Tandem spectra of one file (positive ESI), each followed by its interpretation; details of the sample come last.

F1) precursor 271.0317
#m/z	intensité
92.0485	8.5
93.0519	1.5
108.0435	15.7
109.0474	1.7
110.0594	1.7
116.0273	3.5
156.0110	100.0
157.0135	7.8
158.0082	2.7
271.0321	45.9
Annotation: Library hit: sulfamethizole; C9H10N4O2S2; [M+H]+; Cc1nnc(NS(=O)(=O)c2ccc(N)cc2)s1. (Benzene and substituted derivatives). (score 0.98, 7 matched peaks). It comes off at 2.6 min.
Assigned peaks: m/z 92.0485 C6H6N+ (*c1ccc(N)cc1); m/z 108.0435 C6H6NO+; m/z 116.0273 C3H6N3S+; m/z 156.0110 C6H6NO2S+ (*S(=O)(=O)c1ccc(N)cc1); m/z 158.0082 C6H8NS2+; m/z 271.0321 C9H11N4O2S2+ precursor

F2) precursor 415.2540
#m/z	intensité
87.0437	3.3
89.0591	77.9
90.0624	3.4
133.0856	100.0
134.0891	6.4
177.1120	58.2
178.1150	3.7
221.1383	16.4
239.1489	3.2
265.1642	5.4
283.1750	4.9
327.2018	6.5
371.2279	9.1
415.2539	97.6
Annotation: Nonaethylene glycol, C18H38O10, [M+H]+, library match (level 2). SMILES OCCOCCOCCOCCOCCOCCOCCOCCOCCO Isomers are not excluded. It comes off at 2.7 min.
Assigned peaks: m/z 87.0437 C4H7O2+; m/z 89.0591 C4H9O2+ (*CCOCCO); m/z 221.1383 C10H21O5+ (*CCOCCOCCOCCOCCO); m/z 239.1489 C10H23O6+ (*OCCOCCOCCOCCOCCO); m/z 265.1642 C12H25O6+ (*CCOCCOCCOCCOCCOCCO); m/z 283.1750 C12H27O7+ (*OCCOCCOCCOCCOCCOCCO); m/z 327.2018 C14H31O8+ (*OCCOCCOCCOCCOCCOCCOCCO); m/z 371.2279 C16H35O9+; m/z 415.2539 C18H39O10+ precursor

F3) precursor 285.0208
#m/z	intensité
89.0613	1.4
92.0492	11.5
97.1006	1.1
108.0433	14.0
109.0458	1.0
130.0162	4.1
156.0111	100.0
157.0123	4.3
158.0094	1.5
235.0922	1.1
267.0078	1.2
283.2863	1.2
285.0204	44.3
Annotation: [M+H]+ of C10H9ClN4O2S: Sulfachloropyridazine, Nc1ccc(S(=O)(=O)Nc2ccc(Cl)nn2)cc1. (p = 0.91). It comes off at 2.8 min.
Possible structures for C10H9ClN4O2S [M+H]+ (probability): Sulfachloropyridazine, Nc1ccc(S(=O)(=O)Nc2ccc(Cl)nn2)cc1: 91%; Sulfaclozine, Nc1ccc(S(=O)(=O)Nc2cncc(Cl)n2)cc1: 4%; none of these: 5%
Assigned peaks: m/z 92.0492 C6H6N+ (*c1ccc(N)cc1); m/z 108.0433 C6H6NO+; m/z 130.0162 C4H5ClN3+ (*Nc1ccc(Cl)nn1); m/z 156.0111 C6H6NO2S+ (*S(=O)(=O)c1ccc(N)cc1); m/z 285.0204 C10H10ClN4O2S+ precursor

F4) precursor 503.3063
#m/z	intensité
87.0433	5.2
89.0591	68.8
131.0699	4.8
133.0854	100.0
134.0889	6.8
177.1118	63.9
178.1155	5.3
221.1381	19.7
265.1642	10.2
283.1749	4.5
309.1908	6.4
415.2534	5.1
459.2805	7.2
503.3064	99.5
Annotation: Putatively undecaethylene glycol (C22H46O12, [M+H]+): C(COCCOCCOCCOCCOCCOCCO)OCCOCCOCCOCCO No standard was run, so an isomer is possible. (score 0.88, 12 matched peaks). It comes off at 2.9 min.
Assigned peaks: m/z 87.0433 C4H7O2+; m/z 89.0591 C4H9O2+ (*CCOCCO); m/z 131.0699 C6H11O3+; m/z 221.1381 C10H21O5+ (*CCOCCOCCOCCOCCO); m/z 265.1642 C12H25O6+ (*CCOCCOCCOCCOCCOCCO); m/z 283.1749 C12H27O7+ (*OCCOCCOCCOCCOCCOCCO); m/z 459.2805 C20H43O11+; m/z 503.3064 C22H47O12+ precursor

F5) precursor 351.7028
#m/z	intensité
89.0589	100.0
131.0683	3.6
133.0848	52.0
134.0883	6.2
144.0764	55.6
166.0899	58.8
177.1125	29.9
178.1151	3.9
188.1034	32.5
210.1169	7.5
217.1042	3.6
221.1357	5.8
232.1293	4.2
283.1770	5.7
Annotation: Unassigned. It comes off at 3.1 min.

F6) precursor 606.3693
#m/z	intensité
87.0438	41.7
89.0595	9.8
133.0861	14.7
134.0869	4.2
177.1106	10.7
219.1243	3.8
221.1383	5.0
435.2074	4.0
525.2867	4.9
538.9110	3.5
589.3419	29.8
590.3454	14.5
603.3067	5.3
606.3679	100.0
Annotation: C26H56NO14+; most likely C26H52O14 as [M+NH4]+. No structure assigned. (p = 0.92). It comes off at 3.3 min.
Possible structures for C26H52O14 [M+NH4]+ (probability): CC(=O)OCCOCCOCCOCCOCCOCCOCCOCCOCCOCCOCCOCCO (in silico): 18%; COC(=O)CCOCCOCCOCCOCCOCCOCCOCCOCCOCCOCCOCCO: 4%; none of these: 78%
Assigned peaks: m/z 87.0438 C4H7O2+; m/z 89.0595 C4H9O2+; m/z 221.1383 C10H21O5+; m/z 435.2074 C16H35O13+; m/z 525.2867 C24H45O12+; m/z 589.3419 C26H53O14+; m/z 606.3679 C26H56NO14+ precursor

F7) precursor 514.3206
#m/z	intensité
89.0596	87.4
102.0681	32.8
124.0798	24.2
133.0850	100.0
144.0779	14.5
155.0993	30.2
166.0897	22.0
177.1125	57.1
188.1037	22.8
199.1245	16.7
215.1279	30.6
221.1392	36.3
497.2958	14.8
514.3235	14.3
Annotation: C23H48NO11+; most likely C23H44O11 as [M+NH4]+. No structure assigned. (p = 0.90). It comes off at 3.8 min.
Possible structures for C23H44O11 [M+NH4]+ (probability): O=C(O)CCCCCCCC(=O)OCCOCCOCCOCCOCCOCCOCCO (in silico): 18%; none of these: 82%
Assigned peaks: m/z 89.0596 C4H9O2+; m/z 215.1279 C11H19O4+; m/z 221.1392 C10H21O5+; m/z 497.2958 C23H45O11+; m/z 514.3235 C23H48NO11+ precursor

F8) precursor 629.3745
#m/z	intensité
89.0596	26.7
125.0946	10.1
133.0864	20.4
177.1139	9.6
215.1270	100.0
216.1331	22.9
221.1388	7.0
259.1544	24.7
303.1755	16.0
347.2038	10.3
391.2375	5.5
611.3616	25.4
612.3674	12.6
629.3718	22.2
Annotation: C29H57O14+; most likely C29H56O14 as [M+H]+. No structure assigned. (p = 0.96). It comes off at 4.0 min.
Possible structures for C29H56O14 [M+H]+ (probability): O=C(O)CCCCCCCC(=O)OCCOCCOCCOCCOCCOCCOCCOCCOCCOCCO (in silico): 20%; none of these: 80%
Assigned peaks: m/z 89.0596 C4H9O2+; m/z 215.1270 C11H19O4+; m/z 221.1388 C10H21O5+; m/z 259.1544 C13H23O5+; m/z 303.1755 C22H23O+; m/z 347.2038 C17H31O7+; m/z 611.3616 C29H55O13+; m/z 629.3718 C29H57O14+ precursor

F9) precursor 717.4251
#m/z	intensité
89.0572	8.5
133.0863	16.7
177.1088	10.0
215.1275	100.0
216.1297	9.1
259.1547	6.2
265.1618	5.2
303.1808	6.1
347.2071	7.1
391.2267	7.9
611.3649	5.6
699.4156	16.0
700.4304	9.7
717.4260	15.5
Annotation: C33H65O16+; most likely C33H64O16 as [M+H]+. No structure assigned. (p = 0.94). It comes off at 4.0 min.
Possible structures for C33H64O16 [M+H]+ (probability): O=C(O)CCCCCCCC(=O)OCCOCCOCCOCCOCCOCCOCCOCCOCCOCCOCCOCCO (in silico): 21%; none of these: 79%
Assigned peaks: m/z 215.1275 C11H19O4+; m/z 259.1547 C13H23O5+; m/z 303.1808 C15H27O6+; m/z 347.2071 C17H31O7+; m/z 391.2267 C26H31O3+; m/z 611.3649 C29H55O13+; m/z 699.4156 C33H63O15+; m/z 717.4260 C33H65O16+ precursor

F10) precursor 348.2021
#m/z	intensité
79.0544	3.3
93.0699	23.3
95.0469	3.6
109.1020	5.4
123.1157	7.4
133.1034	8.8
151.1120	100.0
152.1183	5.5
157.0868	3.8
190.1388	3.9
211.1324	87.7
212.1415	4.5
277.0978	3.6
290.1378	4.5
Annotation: C16H30NO7+; most likely C16H26O7 as [M+NH4]+. No structure assigned. (p = 0.95). It comes off at 4.3 min.
Assigned peaks: m/z 93.0699 C7H9+; m/z 123.1157 C9H15+; m/z 151.1120 C10H15O+; m/z 211.1324 C12H19O3+

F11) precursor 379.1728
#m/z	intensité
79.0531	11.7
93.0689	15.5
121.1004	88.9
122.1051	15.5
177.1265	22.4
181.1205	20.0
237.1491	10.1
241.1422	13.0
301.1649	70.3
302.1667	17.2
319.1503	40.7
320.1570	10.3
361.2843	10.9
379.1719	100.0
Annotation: C18H28NaO7+; most likely C18H28O7 as [M+Na]+. No structure assigned. Class: Carboxylic acids and derivatives. (p = 0.96). It comes off at 4.6 min.
Assigned peaks: m/z 79.0531 C6H7+; m/z 93.0689 C7H9+; m/z 121.1004 C9H13+; m/z 177.1265 C12H17O+; m/z 181.1205 C9H18NaO2+; m/z 237.1491 C14H21O3+; m/z 241.1422 C13H21O4+; m/z 301.1649 C15H25O6+; m/z 319.1503 C16H24NaO5+; m/z 320.1570 C16H25NaO5+•; m/z 379.1719 C18H28NaO7+ precursor

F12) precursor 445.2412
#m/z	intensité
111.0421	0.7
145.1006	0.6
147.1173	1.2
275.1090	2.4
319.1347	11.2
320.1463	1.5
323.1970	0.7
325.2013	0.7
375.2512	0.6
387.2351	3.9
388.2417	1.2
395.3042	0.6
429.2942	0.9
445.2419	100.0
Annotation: C20H38NaO9+; most likely C20H38O9 as [M+Na]+. No structure assigned. (p = 0.94). It comes off at 5.0 min.
Possible structures for C20H38O9 [M+Na]+ (probability): CCCCCCCC(=O)OCCOCCOCCOCCOCCOCC(=O)O: 45%; CCCCC(CC)C(=O)OCCOCCOCCOCCOCCOCC(=O)O: 26%; none of these: 29%
Assigned peaks: m/z 111.0421 C4H8NaO2+; m/z 145.1006 C11H13+; m/z 147.1173 C11H15+; m/z 275.1090 C10H20NaO7+; m/z 319.1347 C12H24NaO8+; m/z 325.2013 C18H29O5+; m/z 445.2419 C20H38NaO9+ precursor

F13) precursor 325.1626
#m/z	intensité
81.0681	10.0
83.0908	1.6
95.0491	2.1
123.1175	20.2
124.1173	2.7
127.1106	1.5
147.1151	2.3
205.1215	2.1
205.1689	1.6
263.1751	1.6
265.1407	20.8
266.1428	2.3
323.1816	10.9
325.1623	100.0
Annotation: C15H26NaO6+; most likely C15H26O6 as [M+Na]+. No structure assigned. (p = 0.93). It comes off at 5.0 min.
Possible structures for C15H26O6 [M+Na]+ (probability): 2,2-bis(acetyloxymethyl)heptyl acetate, CCCCCC(COC(C)=O)(COC(C)=O)COC(C)=O: 8%; (3,6-diacetyloxy-2,4-dimethylheptyl) acetate, CC(=O)OCC(C)C(OC(C)=O)C(C)CC(C)OC(C)=O: 8%; none of these: 84%
Assigned peaks: m/z 95.0491 C6H7O+; m/z 123.1175 C9H15+; m/z 127.1106 C8H15O+; m/z 205.1215 C13H17O2+; m/z 265.1407 C13H22NaO4+; m/z 325.1623 C15H26NaO6+ precursor

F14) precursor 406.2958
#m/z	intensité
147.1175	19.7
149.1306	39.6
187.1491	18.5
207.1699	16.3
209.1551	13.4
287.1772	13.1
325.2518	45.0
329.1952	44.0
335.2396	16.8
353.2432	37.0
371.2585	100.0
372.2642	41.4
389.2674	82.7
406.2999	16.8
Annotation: C24H40NO4+; most likely C24H36O4 as [M+NH4]+. No structure assigned. Class: Steroids and steroid derivatives. (p = 0.92). It comes off at 5.2 min.
Possible structures for C24H36O4 [M+NH4]+ (probability): 3,12-Diketocholanic acid, CC(CCC(=O)O)C1CCC2C3CCC4CC(=O)CCC4(C)C3CC(=O)C12C: 40%; 3,7-Diketocholanic acid, CC(CCC(=O)O)C1CCC2C3C(=O)CC4CC(=O)CCC4(C)C3CCC12C: 3%; none of these: 57%
Assigned peaks: m/z 147.1175 C11H15+; m/z 325.2518 C23H33O+; m/z 371.2585 C24H35O3+; m/z 389.2674 C24H37O4+

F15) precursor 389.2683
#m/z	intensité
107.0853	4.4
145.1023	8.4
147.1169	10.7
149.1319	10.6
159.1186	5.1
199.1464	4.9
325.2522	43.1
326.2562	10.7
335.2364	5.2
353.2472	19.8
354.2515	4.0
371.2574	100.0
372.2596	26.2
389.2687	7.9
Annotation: Composition C24H37O4+; not identified further. Class: Steroids and steroid derivatives. (p = 1.00). It comes off at 5.2 min.
Assigned peaks: m/z 107.0853 C8H11+; m/z 147.1169 C11H15+; m/z 149.1319 C11H17+; m/z 325.2522 C23H33O+; m/z 335.2364 C24H31O+; m/z 353.2472 C24H33O2+; m/z 371.2574 C24H35O3+; m/z 389.2687 C24H37O4+ precursor

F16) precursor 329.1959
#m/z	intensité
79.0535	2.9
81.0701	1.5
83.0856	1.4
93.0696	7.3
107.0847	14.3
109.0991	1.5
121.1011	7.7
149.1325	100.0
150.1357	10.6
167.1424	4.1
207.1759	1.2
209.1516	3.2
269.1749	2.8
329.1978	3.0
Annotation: C17H29O6+; most likely C17H28O6 as [M+H]+. No structure assigned. Class: Carboxylic acids and derivatives. (p = 0.90). It comes off at 5.3 min.
Assigned peaks: m/z 93.0696 C7H9+; m/z 107.0847 C8H11+; m/z 121.1011 C9H13+; m/z 149.1325 C11H17+; m/z 167.1424 C11H19O+; m/z 329.1978 C17H29O6+ precursor

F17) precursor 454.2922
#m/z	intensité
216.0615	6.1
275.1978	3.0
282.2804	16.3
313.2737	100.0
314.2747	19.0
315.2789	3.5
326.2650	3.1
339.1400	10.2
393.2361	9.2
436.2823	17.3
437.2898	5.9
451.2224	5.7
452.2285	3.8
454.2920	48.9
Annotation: Level 3: LPE 16:0 | C21H44NO7P | [M+H]+. It comes off at 5.8 min.
Assigned peaks: m/z 216.0615 C5H15NO6P+; m/z 282.2804 C18H36NO+; m/z 313.2737 C19H37O3+; m/z 436.2823 C21H43NO6P+

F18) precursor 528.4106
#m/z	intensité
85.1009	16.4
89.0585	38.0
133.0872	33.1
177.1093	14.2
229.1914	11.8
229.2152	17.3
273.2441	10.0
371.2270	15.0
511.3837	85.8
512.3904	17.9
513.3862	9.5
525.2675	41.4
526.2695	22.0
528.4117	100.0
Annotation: C26H58NO9+; most likely C26H54O9 as [M+NH4]+. No structure assigned. Class: Organooxygen compounds. (p = 0.96). It comes off at 5.9 min.
Possible structures for C26H54O9 [M+NH4]+ (probability): CCCCCCCCCCOCCOCCOCCOCCOCCOCCOCCOCCO: 45%; CC(C)CCCCCCCOCCOCCOCCOCCOCCOCCOCCOCCO: 5%; CCCCCC(CCC)COCCOCCOCCOCCOCCOCCOCCOCCO: 4%; none of these: 46%
Assigned peaks: m/z 85.1009 C6H13+; m/z 89.0585 C4H9O2+; m/z 229.2152 C14H29O2+; m/z 273.2441 C19H31N+•; m/z 371.2270 C16H35O9+; m/z 511.3837 C26H55O9+; m/z 528.4117 C26H58NO9+ precursor

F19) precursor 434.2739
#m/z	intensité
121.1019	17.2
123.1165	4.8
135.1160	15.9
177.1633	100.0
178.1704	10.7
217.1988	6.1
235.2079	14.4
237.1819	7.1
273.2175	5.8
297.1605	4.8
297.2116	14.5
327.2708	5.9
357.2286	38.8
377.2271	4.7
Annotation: C21H40NO8+; most likely C21H36O8 as [M+NH4]+. No structure assigned. (p = 0.94). It comes off at 5.9 min.
Possible structures for C21H36O8 [M+NH4]+ (probability): [7-acetyloxy-4,4-bis(3-acetyloxypropyl)heptyl] acetate, CC(=O)OCCCC(CCCOC(C)=O)(CCCOC(C)=O)CCCOC(C)=O: 15%; [(2S,3S,4R)-2,3,4-triacetyloxytridecyl] acetate, CCCCCCCCCC(OC(C)=O)C(OC(C)=O)C(COC(C)=O)OC(C)=O: 11%; none of these: 74%
Assigned peaks: m/z 121.1019 C9H13+; m/z 123.1165 C9H15+; m/z 135.1160 C10H15+; m/z 177.1633 C13H21+; m/z 357.2286 C19H33O6+

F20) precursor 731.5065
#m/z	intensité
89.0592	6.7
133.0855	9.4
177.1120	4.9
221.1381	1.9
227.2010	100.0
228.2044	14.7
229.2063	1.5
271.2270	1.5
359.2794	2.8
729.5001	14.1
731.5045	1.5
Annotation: Unknown. It comes off at 6.2 min.

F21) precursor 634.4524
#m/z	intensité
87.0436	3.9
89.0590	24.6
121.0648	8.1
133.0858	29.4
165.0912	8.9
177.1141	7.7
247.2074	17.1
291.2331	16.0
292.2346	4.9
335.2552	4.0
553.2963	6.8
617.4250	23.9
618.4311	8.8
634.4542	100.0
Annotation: Composition C33H64NO10+; not identified further. (p = 0.92). It comes off at 6.4 min.
Assigned peaks: m/z 87.0436 C4H7O2+; m/z 89.0590 C4H9O2+; m/z 121.0648 C8H9O+; m/z 165.0912 C10H13O2+; m/z 291.2331 C19H31O2+; m/z 335.2552 C21H35O3+; m/z 617.4250 C33H61O10+; m/z 634.4542 C33H64NO10+ precursor

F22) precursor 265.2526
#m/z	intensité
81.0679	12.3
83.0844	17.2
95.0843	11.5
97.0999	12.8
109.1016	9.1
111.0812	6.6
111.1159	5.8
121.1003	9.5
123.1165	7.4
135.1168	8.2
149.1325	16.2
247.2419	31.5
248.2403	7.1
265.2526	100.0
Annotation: Composition C18H33O+; not identified further. Class: Fatty Acyls. (p = 1.00). It comes off at 6.5 min.
Assigned peaks: m/z 83.0844 C6H11+; m/z 95.0843 C7H11+; m/z 97.0999 C7H13+; m/z 109.1016 C8H13+; m/z 111.0812 C7H11O+; m/z 111.1159 C8H15+; m/z 121.1003 C9H13+; m/z 123.1165 C9H15+; m/z 135.1168 C10H15+; m/z 149.1325 C11H17+; m/z 247.2419 C18H31+; m/z 265.2526 C18H33O+ precursor

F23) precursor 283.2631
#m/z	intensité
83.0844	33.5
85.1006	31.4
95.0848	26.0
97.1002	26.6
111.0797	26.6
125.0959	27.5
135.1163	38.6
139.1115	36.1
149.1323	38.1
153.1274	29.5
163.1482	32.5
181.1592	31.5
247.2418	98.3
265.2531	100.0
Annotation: Composition C18H35O2+; not identified further. (p = 1.00). It comes off at 6.5 min.
Assigned peaks: m/z 83.0844 C6H11+; m/z 85.1006 C6H13+; m/z 95.0848 C7H11+; m/z 97.1002 C7H13+; m/z 111.0797 C7H11O+; m/z 125.0959 C8H13O+; m/z 135.1163 C10H15+; m/z 139.1115 C9H15O+; m/z 149.1323 C11H17+; m/z 153.1274 C10H17O+; m/z 181.1592 C12H21O+; m/z 247.2418 C18H31+; m/z 265.2531 C18H33O+

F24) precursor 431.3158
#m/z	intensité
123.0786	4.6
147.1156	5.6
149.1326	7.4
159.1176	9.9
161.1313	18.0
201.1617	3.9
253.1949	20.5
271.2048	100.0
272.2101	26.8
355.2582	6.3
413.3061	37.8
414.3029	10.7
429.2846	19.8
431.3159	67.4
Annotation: C27H43O4+; most likely C27H42O4 as [M+H]+. No structure assigned. Class: Steroids and steroid derivatives. (p = 0.95). It comes off at 6.5 min.
Assigned peaks: m/z 147.1156 C11H15+; m/z 149.1326 C11H17+; m/z 161.1313 C12H17+; m/z 253.1949 C19H25+; m/z 271.2048 C19H27O+; m/z 413.3061 C27H41O3+; m/z 431.3159 C27H43O4+ precursor

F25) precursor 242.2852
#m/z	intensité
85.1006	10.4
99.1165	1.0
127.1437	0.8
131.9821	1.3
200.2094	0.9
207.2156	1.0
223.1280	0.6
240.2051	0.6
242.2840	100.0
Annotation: Composition C16H36N+; not identified further. (p = 0.99). It comes off at 6.5 min.
Assigned peaks: m/z 85.1006 C6H13+; m/z 99.1165 C7H15+; m/z 242.2840 C16H36N+ precursor

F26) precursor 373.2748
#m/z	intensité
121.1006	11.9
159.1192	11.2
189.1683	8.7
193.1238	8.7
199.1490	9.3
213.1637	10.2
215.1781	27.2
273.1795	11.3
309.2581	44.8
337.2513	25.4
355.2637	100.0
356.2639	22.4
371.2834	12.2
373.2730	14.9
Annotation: Composition C24H37O3+; not identified further. Class: Steroids and steroid derivatives. (p = 0.96). It comes off at 6.6 min.
Assigned peaks: m/z 121.1006 C9H13+; m/z 213.1637 C16H21+; m/z 215.1781 C16H23+; m/z 309.2581 C23H33+; m/z 337.2513 C24H33O+; m/z 355.2637 C24H35O2+; m/z 373.2730 C24H37O3+ precursor

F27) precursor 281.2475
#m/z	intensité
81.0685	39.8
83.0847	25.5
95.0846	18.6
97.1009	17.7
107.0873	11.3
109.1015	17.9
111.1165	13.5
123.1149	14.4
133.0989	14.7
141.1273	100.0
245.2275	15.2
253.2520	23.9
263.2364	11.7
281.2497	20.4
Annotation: Composition C18H33O2+; not identified further. (p = 1.00). It comes off at 6.6 min.
Assigned peaks: m/z 83.0847 C6H11+; m/z 95.0846 C7H11+; m/z 97.1009 C7H13+; m/z 109.1015 C8H13+; m/z 111.1165 C8H15+; m/z 141.1273 C9H17O+; m/z 253.2520 C17H33O+; m/z 263.2364 C18H31O+; m/z 281.2497 C18H33O2+ precursor

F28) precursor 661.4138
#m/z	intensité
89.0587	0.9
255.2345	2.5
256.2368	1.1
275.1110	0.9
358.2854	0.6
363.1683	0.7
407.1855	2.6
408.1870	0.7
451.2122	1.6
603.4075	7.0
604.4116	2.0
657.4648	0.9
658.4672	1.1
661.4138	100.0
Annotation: C32H62NaO12+; most likely C32H62O12 as [M+Na]+. No structure assigned. Class: Carboxylic acids and derivatives. (p = 0.96). It comes off at 6.9 min.
Possible structures for C32H62O12 [M+Na]+ (probability): CCCCCCCCCCCCCC(=O)OCCOCCOCCOCCOCCOCCOCCOCCOCC(=O)O (in silico): 23%; none of these: 77%
Assigned peaks: m/z 89.0587 C4H9O2+; m/z 407.1855 C16H32NaO10+; m/z 451.2122 C18H36NaO11+; m/z 661.4138 C32H62NaO12+ precursor

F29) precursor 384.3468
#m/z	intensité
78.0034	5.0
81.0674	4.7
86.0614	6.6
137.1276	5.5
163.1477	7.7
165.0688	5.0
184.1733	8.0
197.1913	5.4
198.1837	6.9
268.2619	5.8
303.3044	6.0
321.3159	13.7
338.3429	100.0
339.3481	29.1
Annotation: C23H46NO3+; most likely C23H45NO3 as [M+H]+. No structure assigned. (p = 0.99). It comes off at 7.7 min.
Assigned peaks: m/z 163.1477 C12H19+; m/z 198.1837 C12H24NO+; m/z 268.2619 C17H34NO+; m/z 303.3044 C22H39+; m/z 321.3159 C22H41O+; m/z 338.3429 C22H44NO+

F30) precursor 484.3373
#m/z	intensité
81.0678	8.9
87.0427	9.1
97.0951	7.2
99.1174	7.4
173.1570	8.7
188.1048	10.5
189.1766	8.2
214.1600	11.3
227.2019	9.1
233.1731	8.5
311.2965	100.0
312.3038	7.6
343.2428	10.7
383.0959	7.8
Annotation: Unknown. It comes off at 7.9 min.

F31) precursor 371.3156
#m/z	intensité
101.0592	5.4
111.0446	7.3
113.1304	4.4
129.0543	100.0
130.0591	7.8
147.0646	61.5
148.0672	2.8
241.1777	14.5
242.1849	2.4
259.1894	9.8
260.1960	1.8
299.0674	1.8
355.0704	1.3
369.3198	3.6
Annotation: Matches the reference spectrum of Di(2-ethylhexyl) adipate. Formula C22H42O4, ion [M+H]+, structure CCCCC(CC)COC(=O)CCCCC(=O)OCC(CC)CCCC. A positional isomer or stereoisomer could give the same spectrum. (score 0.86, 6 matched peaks). It comes off at 8.4 min.
Assigned peaks: m/z 101.0592 C5H9O2+; m/z 111.0446 C6H7O2+; m/z 129.0543 C6H9O3+; m/z 147.0646 C6H11O4+; m/z 259.1894 C14H27O4+ (*OC(=O)CCCCC(=O)OCC(CC)CCCC)

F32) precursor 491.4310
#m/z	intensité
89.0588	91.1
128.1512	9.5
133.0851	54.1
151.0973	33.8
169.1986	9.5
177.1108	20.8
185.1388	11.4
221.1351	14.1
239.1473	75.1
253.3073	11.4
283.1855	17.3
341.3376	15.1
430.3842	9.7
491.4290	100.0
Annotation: C28H59O6+; most likely C28H58O6 as [M+H]+. No structure assigned. Class: Organooxygen compounds. (p = 0.92). It comes off at 8.5 min.
Possible structures for C28H58O6 [M+H]+ (probability): 2-[2-[2-[2-(2-octadecoxyethoxy)ethoxy]ethoxy]ethoxy]ethanol, CCCCCCCCCCCCCCCCCCOCCOCCOCCOCCOCCO: 46%; none of these: 54%
Assigned peaks: m/z 239.1473 C10H23O6+; m/z 491.4290 C28H59O6+ precursor

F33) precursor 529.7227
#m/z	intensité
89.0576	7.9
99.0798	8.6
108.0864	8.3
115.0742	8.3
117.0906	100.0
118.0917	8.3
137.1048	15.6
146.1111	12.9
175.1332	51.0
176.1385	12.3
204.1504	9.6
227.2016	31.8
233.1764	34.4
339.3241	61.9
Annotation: No confident match or formula. It comes off at 8.7 min.

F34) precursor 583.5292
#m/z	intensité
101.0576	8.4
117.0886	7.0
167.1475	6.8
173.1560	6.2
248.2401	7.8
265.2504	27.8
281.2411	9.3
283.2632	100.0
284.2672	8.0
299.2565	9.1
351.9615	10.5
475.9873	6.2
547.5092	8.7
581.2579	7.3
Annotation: Composition C36H71O5+; not identified further. (p = 0.96). It comes off at 9.6 min.
Assigned peaks: m/z 265.2504 C18H33O+; m/z 283.2632 C18H35O2+; m/z 299.2565 C18H35O3+; m/z 547.5092 C36H67O3+

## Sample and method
Species: Homo sapiens
MS platform: maXis
Study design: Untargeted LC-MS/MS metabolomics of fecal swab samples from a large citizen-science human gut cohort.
Clinical group: healthy
Extract: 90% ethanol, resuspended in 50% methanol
Material: feces
Data set: AmericanGut3K dataset
Keywords: Fecal
